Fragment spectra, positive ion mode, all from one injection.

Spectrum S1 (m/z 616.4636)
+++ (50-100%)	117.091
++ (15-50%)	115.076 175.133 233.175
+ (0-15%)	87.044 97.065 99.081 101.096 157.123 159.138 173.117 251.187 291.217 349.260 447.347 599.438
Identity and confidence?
[M+NH4]+ of C30H62O11: PPG (10), CC(O)COC(C)COC(C)COC(C)COC(C)COC(C)COC(C)COC(C)COC(C)COC(C)CO, or an isomer much like it. Likely class: Organooxygen compounds. RT 548 s.
Annotated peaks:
  m/z 99.081 C6H11O+
  m/z 101.096 C6H13O+
  m/z 115.076 C6H11O2+
  m/z 117.091 C6H13O2+
  m/z 175.133 C9H19O3+
  m/z 233.175 C12H25O4+
  m/z 291.217 C15H31O5+
Candidates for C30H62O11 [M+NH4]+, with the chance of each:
  48% PPG (10), CC(O)COC(C)COC(C)COC(C)COC(C)COC(C)COC(C)COC(C)COC(C)COC(C)CO
  10% CC(O)COC(C)COC(C)COC(C)COC(C)COCC(C)OCC(C)OCC(C)OCC(C)OCC(C)O
  42% something else

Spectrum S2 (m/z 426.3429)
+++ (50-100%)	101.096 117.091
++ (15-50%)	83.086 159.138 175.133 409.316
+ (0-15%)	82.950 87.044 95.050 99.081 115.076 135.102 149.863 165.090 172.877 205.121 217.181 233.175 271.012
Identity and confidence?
Likely formula C21H44O7 ([M+NH4]+, ion C21H48NO7+). Likely class: Organooxygen compounds. RT 555 s.
Annotated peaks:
  m/z 83.086 C6H11+
  m/z 87.044 C4H7O2+
  m/z 95.050 C6H7O+
  m/z 99.081 C6H11O+
  m/z 101.096 C6H13O+
  m/z 115.076 C6H11O2+
  m/z 117.091 C6H13O2+
  m/z 159.138 C9H19O2+
  m/z 175.133 C9H19O3+
  m/z 217.181 C12H25O3+
  m/z 233.175 C12H25O4+
  m/z 409.316 C21H45O7+ loss of NH3
Candidates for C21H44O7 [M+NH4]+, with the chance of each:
  14% CC(O)COC(C)COC(C)COC(C)COC(C)COC(C)COC(C)C (in silico)
  6% CC(C)OC(C)COC(C)COC(C)COC(C)COC(C)COC(C)CO
  5% CCCOCC(C)OCC(C)OCC(C)OCC(C)OCC(C)OCC(C)O (in silico)
  3% CCCOC(C)COC(C)COC(C)COC(C)COC(C)COC(C)CO (in silico)
  72% something else

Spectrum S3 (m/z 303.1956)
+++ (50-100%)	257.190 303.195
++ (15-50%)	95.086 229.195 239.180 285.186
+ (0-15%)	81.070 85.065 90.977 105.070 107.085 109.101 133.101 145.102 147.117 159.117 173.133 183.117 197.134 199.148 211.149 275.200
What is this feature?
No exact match. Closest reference: a known compound, CC1(C(=O)O)CCCC2(C)C1CCC13CC(CCC21)C1(CO)OC31 ([M+H-H2O]+ 317.2111), shifted by -14.0157 (-CH2). (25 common, 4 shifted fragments) That gives C19H27O3+. The link is tentative. RT 568 s.
Annotated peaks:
  m/z 81.070 C6H9+
  m/z 95.086 C7H11+
  m/z 105.070 C8H9+
  m/z 107.085 C8H11+
  m/z 109.101 C8H13+
  m/z 133.101 C10H13+
  m/z 145.102 C11H13+
  m/z 147.117 C11H15+
  m/z 159.117 C12H15+
  m/z 173.133 C13H17+
  m/z 183.117 C14H15+
  m/z 197.134 C15H17+
  m/z 199.148 C15H19+
  m/z 211.149 C16H19+ loss of C3H8O3
  m/z 229.195 C17H25+ loss of C2H2O3
  m/z 239.180 C18H23+ loss of CH2O2 + H2O
  m/z 257.190 C18H25O+ loss of CH2O2
  m/z 285.186 C19H25O2+ loss of H2O
  m/z 303.195 C19H27O3+ precursor

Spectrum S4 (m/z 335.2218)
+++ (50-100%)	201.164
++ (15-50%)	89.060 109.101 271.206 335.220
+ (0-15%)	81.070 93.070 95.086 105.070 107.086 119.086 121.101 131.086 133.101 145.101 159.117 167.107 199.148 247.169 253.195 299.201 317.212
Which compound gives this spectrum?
Likely formula C20H30O4 ([M+H]+, ion C20H31O4+). RT 571 s.
Annotated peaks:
  m/z 81.070 C6H9+
  m/z 93.070 C7H9+
  m/z 95.086 C7H11+
  m/z 105.070 C8H9+
  m/z 109.101 C8H13+
  m/z 119.086 C9H11+
  m/z 121.101 C9H13+
  m/z 145.101 C11H13+
  m/z 159.117 C12H15+
  m/z 167.107 C10H15O2+
  m/z 199.148 C15H19+
  m/z 201.164 C15H21+
  m/z 247.169 C16H23O2+ loss of C4H8O2
  m/z 253.195 C19H25+ loss of CH6O4
  m/z 271.206 C19H27O+ loss of CH2O2 + H2O
  m/z 317.212 C20H29O3+ loss of H2O
  m/z 335.220 C20H31O4+ precursor
Candidates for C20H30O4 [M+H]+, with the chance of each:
  8% CC(C)C1(O)C=C2C(=O)CC3C(C)(C(=O)O)CCCC3(C)C2CC1
  4% CC1(C(=O)O)CCCC2(C)C3CC4OC(C)(C)C4(O)C=C3CCC12
  88% something else

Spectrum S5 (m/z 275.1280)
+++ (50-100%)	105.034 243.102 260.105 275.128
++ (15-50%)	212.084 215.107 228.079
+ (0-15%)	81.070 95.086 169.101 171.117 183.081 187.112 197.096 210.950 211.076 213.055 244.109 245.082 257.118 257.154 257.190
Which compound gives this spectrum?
Ion formula C16H19O4+; adduct and structure open. RT 571 s.
Annotated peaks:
  m/z 81.070 C6H9+
  m/z 95.086 C7H11+
  m/z 105.034 C7H5O+
  m/z 169.101 C13H13+
  m/z 171.117 C13H15+
  m/z 183.081 C13H11O+ loss of C3H8O3
  m/z 187.112 C13H15O+ loss of C3H4O3
  m/z 197.096 C14H13O+ loss of C2H6O3
  m/z 211.076 C14H11O2+ loss of C2H8O2
  m/z 212.084 C14H12O2+•
  m/z 213.055 C13H9O3+ loss of C3H10O
  m/z 215.107 C14H15O2+ loss of C2H4O2
  m/z 228.079 C14H12O3+•
  m/z 243.102 C15H15O3+ loss of CH4O
  m/z 244.109 C15H16O3+•
  m/z 257.118 C16H17O3+ loss of H2O
  m/z 260.105 C15H16O4+•
  m/z 275.128 C16H19O4+ precursor

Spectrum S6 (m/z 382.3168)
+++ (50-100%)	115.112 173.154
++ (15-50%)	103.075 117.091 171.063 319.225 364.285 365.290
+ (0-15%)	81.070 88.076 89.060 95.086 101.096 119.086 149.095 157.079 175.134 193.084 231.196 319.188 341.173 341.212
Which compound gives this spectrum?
Likely formula C19H40O6 ([M+NH4]+, ion C19H44NO6+). Likely class: Organooxygen compounds. RT 581 s.
Annotated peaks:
  m/z 81.070 C6H9+
  m/z 89.060 C4H9O2+
  m/z 95.086 C7H11+
  m/z 101.096 C6H13O+
  m/z 103.075 C5H11O2+
  m/z 115.112 C7H15O+
  m/z 117.091 C6H13O2+
  m/z 119.086 C9H11+
  m/z 173.154 C10H21O2+
  m/z 175.134 C9H19O3+
  m/z 365.290 C19H41O6+ loss of NH3
Candidates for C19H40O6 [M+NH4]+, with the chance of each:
  7% 5,8,11,14-tetramethyl-4,7,10,13,16-pentaoxaicosan-2-ol, CCCCOCC(C)OCC(C)OCC(C)OCC(C)OCC(C)O
  3% CC(C)COC(C)COC(C)COC(C)COC(C)COC(C)CO
  3% CCCCOCCCOCCCOCCCOCCCOCCCO (in silico)
  87% something else

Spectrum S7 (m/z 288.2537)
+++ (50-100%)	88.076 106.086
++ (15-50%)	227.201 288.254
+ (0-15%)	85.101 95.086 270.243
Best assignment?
[M+H]+ of C16H33NO3: Lauryl diethanolamide, CCCCCCCCCCCC(=O)N(CCO)CCO, or an isomer much like it. Likely class: Fatty Acyls. RT 581 s.
Annotated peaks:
  m/z 88.076 C4H10NO+
  m/z 106.086 C4H12NO2+
  m/z 227.201 C14H27O2+ loss of C2H7NO
  m/z 270.243 C16H32NO2+ loss of H2O
  m/z 288.254 C16H34NO3+ precursor
Candidates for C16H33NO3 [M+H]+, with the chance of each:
  16% Lauryl diethanolamide, CCCCCCCCCCCC(=O)N(CCO)CCO
  84% something else

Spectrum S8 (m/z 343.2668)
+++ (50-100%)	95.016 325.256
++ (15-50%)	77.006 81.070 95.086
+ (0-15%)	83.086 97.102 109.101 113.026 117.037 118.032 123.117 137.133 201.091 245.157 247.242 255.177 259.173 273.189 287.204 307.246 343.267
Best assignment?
Likely formula C20H38O2S ([M+H]+, ion C20H39O2S+). RT 584 s.
Annotated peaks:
  m/z 77.006 C2H5OS+
  m/z 81.070 C6H9+
  m/z 83.086 C6H11+
  m/z 95.016 C2H7O2S+
  m/z 95.086 C7H11+
  m/z 97.102 C7H13+
  m/z 109.101 C8H13+
  m/z 117.037 C5H9OS+
  m/z 123.117 C9H15+
  m/z 247.242 C18H31+ loss of C2H8O2S
  m/z 259.173 C14H27O2S+ loss of C6H12
  m/z 273.189 C15H29O2S+ loss of C5H10
  m/z 287.204 C16H31O2S+ loss of C4H8
  m/z 307.246 C20H35S+ loss of 2 H2O
  m/z 325.256 C20H37OS+ loss of H2O
  m/z 343.267 C20H39O2S+ precursor
Candidates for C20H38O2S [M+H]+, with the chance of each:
  18% CCCCCC=CCC=CCCCCCCCCS(=O)CCO (in silico)
  82% something else

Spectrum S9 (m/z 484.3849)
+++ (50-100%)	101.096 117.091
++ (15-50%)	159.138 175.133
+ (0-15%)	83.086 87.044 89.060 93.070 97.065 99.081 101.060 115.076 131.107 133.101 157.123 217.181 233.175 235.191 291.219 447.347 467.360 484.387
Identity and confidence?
Likely formula C24H50O8 ([M+NH4]+, ion C24H54NO8+). Likely class: Organooxygen compounds. RT 586 s.
Annotated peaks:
  m/z 83.086 C6H11+
  m/z 87.044 C4H7O2+
  m/z 99.081 C6H11O+
  m/z 101.096 C6H13O+
  m/z 115.076 C6H11O2+
  m/z 117.091 C6H13O2+
  m/z 159.138 C9H19O2+
  m/z 175.133 C9H19O3+
  m/z 217.181 C12H25O3+
  m/z 233.175 C12H25O4+
  m/z 467.360 C24H51O8+ loss of NH3
  m/z 484.387 C24H54NO8+ precursor
Candidates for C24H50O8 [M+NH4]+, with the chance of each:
  20% CCCOC(C)COC(C)COC(C)COC(C)COC(C)COC(C)COC(C)CO
  14% CC(O)COC(C)COC(C)COC(C)COC(C)COC(C)COC(C)COC(C)C (in silico)
  66% something else

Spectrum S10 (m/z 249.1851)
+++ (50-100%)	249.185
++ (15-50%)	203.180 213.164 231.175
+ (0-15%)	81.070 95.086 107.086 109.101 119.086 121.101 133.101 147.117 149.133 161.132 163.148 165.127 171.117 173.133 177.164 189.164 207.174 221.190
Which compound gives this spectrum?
Ion formula C16H25O2+; adduct and structure open. RT 595 s.
Annotated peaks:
  m/z 81.070 C6H9+
  m/z 95.086 C7H11+
  m/z 107.086 C8H11+
  m/z 109.101 C8H13+
  m/z 119.086 C9H11+
  m/z 121.101 C9H13+
  m/z 133.101 C10H13+
  m/z 147.117 C11H15+
  m/z 149.133 C11H17+
  m/z 161.132 C12H17+ loss of C4H8O2
  m/z 163.148 C12H19+ loss of C4H6O2
  m/z 165.127 C11H17O+ loss of C5H8O
  m/z 171.117 C13H15+ loss of C3H10O2
  m/z 173.133 C13H17+ loss of C3H8O2
  m/z 177.164 C13H21+ loss of C3H4O2
  m/z 189.164 C14H21+ loss of C2H4O2
  m/z 203.180 C15H23+ loss of CH2O2
  m/z 207.174 C14H23O+ loss of C2H2O
  m/z 213.164 C16H21+ loss of 2 H2O
  m/z 221.190 C15H25O+ loss of CO
  m/z 231.175 C16H23O+ loss of H2O
  m/z 249.185 C16H25O2+ precursor

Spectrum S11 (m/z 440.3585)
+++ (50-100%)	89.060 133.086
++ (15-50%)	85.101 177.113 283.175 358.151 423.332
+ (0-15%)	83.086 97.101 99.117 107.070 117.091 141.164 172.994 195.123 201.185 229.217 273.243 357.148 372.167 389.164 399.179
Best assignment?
Likely formula C22H46O7 ([M+NH4]+, ion C22H50NO7+). Likely class: Organooxygen compounds. RT 608 s.
Annotated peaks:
  m/z 83.086 C6H11+
  m/z 85.101 C6H13+
  m/z 89.060 C4H9O2+
  m/z 99.117 C7H15+
  m/z 133.086 C6H13O3+
  m/z 141.164 C10H21+
  m/z 177.113 C8H17O4+
  m/z 229.217 C14H29O2+
  m/z 283.175 C12H27O7+
  m/z 423.332 C22H47O7+ loss of NH3
Candidates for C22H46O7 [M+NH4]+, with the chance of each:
  45% CCCCCCCCCCOCCOCCOCCOCCOCCOCCO
  6% CC(C)CCCCCCCOCCOCCOCCOCCOCCOCCO
  49% something else

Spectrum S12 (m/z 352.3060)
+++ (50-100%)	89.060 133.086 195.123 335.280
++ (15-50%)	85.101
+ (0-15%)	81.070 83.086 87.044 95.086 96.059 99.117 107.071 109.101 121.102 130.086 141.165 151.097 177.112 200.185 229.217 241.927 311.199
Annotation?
Likely formula C18H38O5 ([M+NH4]+, ion C18H42NO5+). Likely class: Organooxygen compounds. RT 611 s.
Annotated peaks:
  m/z 83.086 C6H11+
  m/z 85.101 C6H13+
  m/z 107.071 C4H11O3+
  m/z 151.097 C6H15O4+
  m/z 195.123 C8H19O5+
  m/z 335.280 C18H39O5+ loss of NH3
Candidates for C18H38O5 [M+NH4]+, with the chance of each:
  37% 2-[2-[2-(2-decoxyethoxy)ethoxy]ethoxy]ethanol, CCCCCCCCCCOCCOCCOCCOCCO
  5% 2-[2-[2-[2-(8-methylnonoxy)ethoxy]ethoxy]ethoxy]ethanol, CC(C)CCCCCCCOCCOCCOCCOCCO
  58% something else

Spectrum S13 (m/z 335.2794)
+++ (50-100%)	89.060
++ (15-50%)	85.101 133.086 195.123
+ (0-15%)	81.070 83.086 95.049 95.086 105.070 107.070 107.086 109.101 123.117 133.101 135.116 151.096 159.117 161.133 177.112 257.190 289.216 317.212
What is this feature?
Likely formula C18H38O5 ([M+H]+, ion C18H39O5+). Likely class: Organooxygen compounds. RT 611 s.
Annotated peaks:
  m/z 81.070 C6H9+
  m/z 83.086 C6H11+
  m/z 85.101 C6H13+
  m/z 95.049 C6H7O+
  m/z 95.086 C7H11+
  m/z 105.070 C8H9+
  m/z 107.070 C4H11O3+
  m/z 107.086 C8H11+
  m/z 109.101 C8H13+
  m/z 123.117 C9H15+
  m/z 133.101 C10H13+
  m/z 135.116 C10H15+
  m/z 151.096 C6H15O4+
  m/z 159.117 C12H15+
  m/z 161.133 C12H17+
  m/z 195.123 C8H19O5+
Candidates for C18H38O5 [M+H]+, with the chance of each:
  30% 2-[2-[2-(2-decoxyethoxy)ethoxy]ethoxy]ethanol, CCCCCCCCCCOCCOCCOCCOCCO
  7% 2-[2-[2-[2-(3-methylnonoxy)ethoxy]ethoxy]ethoxy]ethanol, CCCCCCC(C)CCOCCOCCOCCOCCO
  6% 2-[2-[2-[2-(8-methylnonoxy)ethoxy]ethoxy]ethoxy]ethanol, CC(C)CCCCCCCOCCOCCOCCOCCO
  3% 2-[2-[2-[2-(7-methylnonoxy)ethoxy]ethoxy]ethoxy]ethanol, CCC(C)CCCCCCOCCOCCOCCOCCO
  54% something else

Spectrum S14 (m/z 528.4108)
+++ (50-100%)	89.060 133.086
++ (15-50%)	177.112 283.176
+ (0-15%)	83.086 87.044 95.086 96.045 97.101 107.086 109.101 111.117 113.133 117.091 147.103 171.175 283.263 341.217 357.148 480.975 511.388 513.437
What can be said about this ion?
Likely formula C26H54O9 ([M+NH4]+, ion C26H58NO9+). RT 614 s.
Annotated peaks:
  m/z 83.086 C6H11+
  m/z 87.044 C4H7O2+
  m/z 89.060 C4H9O2+
  m/z 95.086 C7H11+
  m/z 97.101 C7H13+
  m/z 107.086 C8H11+
  m/z 109.101 C8H13+
  m/z 111.117 C8H15+
  m/z 113.133 C8H17+
  m/z 117.091 C6H13O2+
  m/z 133.086 C6H13O3+
  m/z 171.175 C11H23O+
  m/z 177.112 C8H17O4+
  m/z 283.176 C12H27O7+
  m/z 283.263 C18H35O2+
  m/z 341.217 C15H33O8+
Candidates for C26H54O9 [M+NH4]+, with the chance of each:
  15% CCCCCCCCCCC(O)COCCOCCOCCOCCOCCOCCOCCO
  5% OCCCCCCCCCCCCOCCOCCOCCOCCOCCOCCOCCO (in silico)
  3% CCCCCCCCCCCC(O)OCCOCCOCCOCCOCCOCCOCCO (in silico)
  77% something else

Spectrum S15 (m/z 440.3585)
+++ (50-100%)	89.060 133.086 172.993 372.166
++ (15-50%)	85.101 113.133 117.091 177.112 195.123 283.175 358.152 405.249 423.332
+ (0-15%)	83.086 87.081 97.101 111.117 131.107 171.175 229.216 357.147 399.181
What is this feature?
Likely formula C22H46O7 ([M+NH4]+, ion C22H50NO7+). Likely class: Organooxygen compounds. RT 615 s.
Annotated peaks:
  m/z 83.086 C6H11+
  m/z 85.101 C6H13+
  m/z 87.081 C5H11O+
  m/z 89.060 C4H9O2+
  m/z 97.101 C7H13+
  m/z 111.117 C8H15+
  m/z 113.133 C8H17+
  m/z 117.091 C6H13O2+
  m/z 131.107 C7H15O2+
  m/z 133.086 C6H13O3+
  m/z 171.175 C11H23O+
  m/z 177.112 C8H17O4+
  m/z 195.123 C8H19O5+
  m/z 229.216 C14H29O2+
  m/z 283.175 C12H27O7+
  m/z 423.332 C22H47O7+ loss of NH3
Candidates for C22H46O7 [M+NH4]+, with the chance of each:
  7% CCCCCCCCOCC(C)OCC(C)OCCOCCOCCOCCO (in silico)
  6% CCCCCCCCCCOCCOCCOCCOCCOCCOCCO
  87% something else

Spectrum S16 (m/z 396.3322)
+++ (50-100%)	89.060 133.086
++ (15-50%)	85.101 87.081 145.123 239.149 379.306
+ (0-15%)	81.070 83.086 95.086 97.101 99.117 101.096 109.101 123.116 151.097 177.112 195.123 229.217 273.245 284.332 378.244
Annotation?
Likely formula C20H42O6 ([M+NH4]+, ion C20H46NO6+). Likely class: Organooxygen compounds. RT 624 s.
Annotated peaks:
  m/z 83.086 C6H11+
  m/z 85.101 C6H13+
  m/z 87.081 C5H11O+
  m/z 89.060 C4H9O2+
  m/z 95.086 C7H11+
  m/z 133.086 C6H13O3+
  m/z 145.123 C8H17O2+
  m/z 151.097 C6H15O4+
  m/z 177.112 C8H17O4+
  m/z 239.149 C10H23O6+
  m/z 284.332 C19H42N+
  m/z 379.306 C20H43O6+ loss of NH3
Candidates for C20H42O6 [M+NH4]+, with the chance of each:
  52% 2-[2-[2-[2-(2-decoxyethoxy)ethoxy]ethoxy]ethoxy]ethanol, CCCCCCCCCCOCCOCCOCCOCCOCCO
  6% CCCCC(C)CCCCOCCOCCOCCOCCOCCO
  5% CCCCCCC(C)CCOCCOCCOCCOCCOCCO
  4% CC(C)CCCCCCCOCCOCCOCCOCCOCCO
  4% CCCCCC(C)CCCOCCOCCOCCOCCOCCO
  29% something else

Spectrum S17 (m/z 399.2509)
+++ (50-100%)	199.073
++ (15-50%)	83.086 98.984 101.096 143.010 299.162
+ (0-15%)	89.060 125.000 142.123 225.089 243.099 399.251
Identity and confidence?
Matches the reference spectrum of Tri(butoxyethyl)phosphate. Formula C18H39O7P, ion [M+H]+, structure CCCCOCCOP(=O)(OCCOCCCC)OCCOCCCC. Belongs to Organic phosphoric acids and derivatives. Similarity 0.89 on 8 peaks. RT 625 s.
Annotated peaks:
  m/z 83.086 C6H11+
  m/z 98.984 H4O4P+
  m/z 101.096 C6H13O+ from *CCOCCCC
  m/z 125.000 C2H6O4P+
  m/z 143.010 C2H8O5P+
  m/z 199.073 C6H16O5P+
  m/z 225.089 C8H18O5P+
  m/z 243.099 C8H20O6P+
  m/z 299.162 C12H28O6P+ from *OP(=O)(OCCOCCCC)OCCOCCCC
  m/z 399.251 C18H40O7P+ precursor

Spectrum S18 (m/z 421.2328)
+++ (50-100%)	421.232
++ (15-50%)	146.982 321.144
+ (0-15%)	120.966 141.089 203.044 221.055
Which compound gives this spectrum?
Likely formula C18H39O7P ([M+Na]+, ion C18H39NaO7P+). Likely class: Organic phosphoric acids and derivatives. RT 625 s.
Annotated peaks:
  m/z 141.089 C6H14NaO2+
  m/z 146.982 C2H5NaO4P+
  m/z 203.044 C6H13NaO4P+
  m/z 221.055 C6H15NaO5P+
  m/z 321.144 C12H27NaO6P+
  m/z 421.232 C18H39NaO7P+ precursor
Candidates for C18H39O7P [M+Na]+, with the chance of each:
  17% Tri(butoxyethyl)phosphate, CCCCOCCOP(=O)(OCCOCCCC)OCCOCCCC
  83% something else

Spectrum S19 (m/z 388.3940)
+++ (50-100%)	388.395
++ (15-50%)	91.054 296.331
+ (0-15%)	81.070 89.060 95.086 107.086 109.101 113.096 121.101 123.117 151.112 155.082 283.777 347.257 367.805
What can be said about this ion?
[M]+ of C27H50N: N-Benzyldimethylstearyl ammonium, CCCCCCCCCCCCCCCCCC[N+](C)(C)Cc1ccccc1, or an isomer much like it. Likely class: Benzene and substituted derivatives. RT 630 s.
Annotated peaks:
  m/z 91.054 C7H7+
  m/z 95.086 C7H11+
  m/z 107.086 C8H11+
  m/z 109.101 C8H13+
  m/z 123.117 C9H15+
  m/z 296.331 C20H42N+ loss of C7H8
  m/z 388.395 C27H50N+ precursor
Candidates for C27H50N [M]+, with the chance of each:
  94% N-Benzyldimethylstearyl ammonium, CCCCCCCCCCCCCCCCCC[N+](C)(C)Cc1ccccc1
  6% something else

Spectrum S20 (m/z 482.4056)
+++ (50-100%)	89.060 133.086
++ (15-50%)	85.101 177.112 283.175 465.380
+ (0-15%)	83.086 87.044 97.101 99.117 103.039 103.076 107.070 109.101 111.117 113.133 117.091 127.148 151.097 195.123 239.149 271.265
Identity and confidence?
Likely formula C25H52O7 ([M+NH4]+, ion C25H56NO7+). Likely class: Organooxygen compounds. RT 651 s.
Annotated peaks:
  m/z 85.101 C6H13+
  m/z 87.044 C4H7O2+
  m/z 97.101 C7H13+
  m/z 99.117 C7H15+
  m/z 103.039 C4H7O3+
  m/z 111.117 C8H15+
  m/z 113.133 C8H17+
  m/z 283.175 C12H27O7+
  m/z 465.380 C25H53O7+ loss of NH3
Candidates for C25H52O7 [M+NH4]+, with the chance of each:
  30% CCCCCCCCCCCCCOCCOCCOCCOCCOCCOCCO
  9% CC(C)CCCCCCCCCCOCCOCCOCCOCCOCCOCCO
  61% something else

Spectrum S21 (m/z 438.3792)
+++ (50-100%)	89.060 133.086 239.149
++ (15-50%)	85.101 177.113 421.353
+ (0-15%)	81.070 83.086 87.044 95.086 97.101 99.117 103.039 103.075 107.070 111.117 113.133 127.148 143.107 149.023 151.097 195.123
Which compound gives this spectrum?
Likely formula C23H48O6 ([M+NH4]+, ion C23H52NO6+). Likely class: Organooxygen compounds. RT 652 s.
Annotated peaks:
  m/z 85.101 C6H13+
  m/z 99.117 C7H15+
  m/z 113.133 C8H17+
  m/z 151.097 C6H15O4+
  m/z 195.123 C8H19O5+
  m/z 239.149 C10H23O6+
  m/z 421.353 C23H49O6+ loss of NH3
Candidates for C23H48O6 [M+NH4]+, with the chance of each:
  30% 2-[2-[2-[2-(2-tridecoxyethoxy)ethoxy]ethoxy]ethoxy]ethanol, CCCCCCCCCCCCCOCCOCCOCCOCCOCCO
  70% something else

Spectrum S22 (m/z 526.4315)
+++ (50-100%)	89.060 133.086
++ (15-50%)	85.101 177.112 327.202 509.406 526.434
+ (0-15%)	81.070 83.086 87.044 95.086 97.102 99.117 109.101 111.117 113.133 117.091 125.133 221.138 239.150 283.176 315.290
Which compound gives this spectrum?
Likely formula C27H56O8 ([M+NH4]+, ion C27H60NO8+). Likely class: Organooxygen compounds. RT 653 s.
Annotated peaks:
  m/z 83.086 C6H11+
  m/z 85.101 C6H13+
  m/z 97.102 C7H13+
  m/z 99.117 C7H15+
  m/z 113.133 C8H17+
  m/z 117.091 C6H13O2+
  m/z 239.150 C10H23O6+
  m/z 283.176 C12H27O7+
  m/z 327.202 C14H31O8+
  m/z 509.406 C27H57O8+ loss of NH3
  m/z 526.434 C27H60NO8+ precursor
Candidates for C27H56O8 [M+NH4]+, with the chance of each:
  19% CCCCCCCCCCCCCOCCOCCOCCOCCOCCOCCOCCO
  10% CCCCCCCCCCCC(C)OCCOCCOCCOCCOCCOCCOCCO (in silico)
  71% something else

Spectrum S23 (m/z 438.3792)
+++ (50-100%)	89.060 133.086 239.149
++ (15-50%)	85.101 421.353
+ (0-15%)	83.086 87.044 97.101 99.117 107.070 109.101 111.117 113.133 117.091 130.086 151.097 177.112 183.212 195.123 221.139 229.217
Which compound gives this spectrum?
Likely formula C23H48O6 ([M+NH4]+, ion C23H52NO6+). Likely class: Organooxygen compounds. RT 658 s.
Annotated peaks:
  m/z 85.101 C6H13+
  m/z 151.097 C6H15O4+
  m/z 195.123 C8H19O5+
  m/z 239.149 C10H23O6+
  m/z 421.353 C23H49O6+ loss of NH3
Candidates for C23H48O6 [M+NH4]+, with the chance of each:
  30% 2-[2-[2-[2-(2-tridecoxyethoxy)ethoxy]ethoxy]ethoxy]ethanol, CCCCCCCCCCCCCOCCOCCOCCOCCOCCO
  70% something else

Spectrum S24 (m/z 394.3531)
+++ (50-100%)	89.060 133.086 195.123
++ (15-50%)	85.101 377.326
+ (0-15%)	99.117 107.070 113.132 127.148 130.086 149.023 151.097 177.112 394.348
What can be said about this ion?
Likely formula C21H44O5 ([M+NH4]+, ion C21H48NO5+). Likely class: Organooxygen compounds. RT 659 s.
Annotated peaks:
  m/z 85.101 C6H13+
  m/z 107.070 C4H11O3+
  m/z 151.097 C6H15O4+
  m/z 195.123 C8H19O5+
  m/z 377.326 C21H45O5+ loss of NH3
Candidates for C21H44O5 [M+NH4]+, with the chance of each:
  13% 2-[2-[2-(2-tridecoxyethoxy)ethoxy]ethoxy]ethanol, CCCCCCCCCCCCCOCCOCCOCCOCCO
  6% 2-[2-[2-(2-tridecan-7-yloxyethoxy)ethoxy]ethoxy]ethanol, CCCCCCC(CCCCCC)OCCOCCOCCOCCO
  4% CCCCCCCCCCCC(C)OCCOCCOCCOCCO (in silico)
  77% something else

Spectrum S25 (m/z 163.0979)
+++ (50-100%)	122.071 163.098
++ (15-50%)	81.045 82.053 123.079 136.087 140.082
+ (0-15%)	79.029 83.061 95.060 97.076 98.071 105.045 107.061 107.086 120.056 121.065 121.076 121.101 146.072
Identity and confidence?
Ion formula C8H11N4+; adduct and structure open. RT 660 s.
Annotated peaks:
  m/z 81.045 C4H5N2+ loss of C4H6N2
  m/z 95.060 C5H7N2+ loss of C3H4N2
  m/z 97.076 C5H9N2+ loss of C3H2N2
  m/z 122.071 C6H8N3+ loss of C2H3N
  m/z 123.079 C6H9N3+•
  m/z 136.087 C7H10N3+ loss of HCN
  m/z 163.098 C8H11N4+ precursor

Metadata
Source given for the study: environmental samples
Mass spectrometer: Q Exactive
This injection: material: aerosol filter extract
Project: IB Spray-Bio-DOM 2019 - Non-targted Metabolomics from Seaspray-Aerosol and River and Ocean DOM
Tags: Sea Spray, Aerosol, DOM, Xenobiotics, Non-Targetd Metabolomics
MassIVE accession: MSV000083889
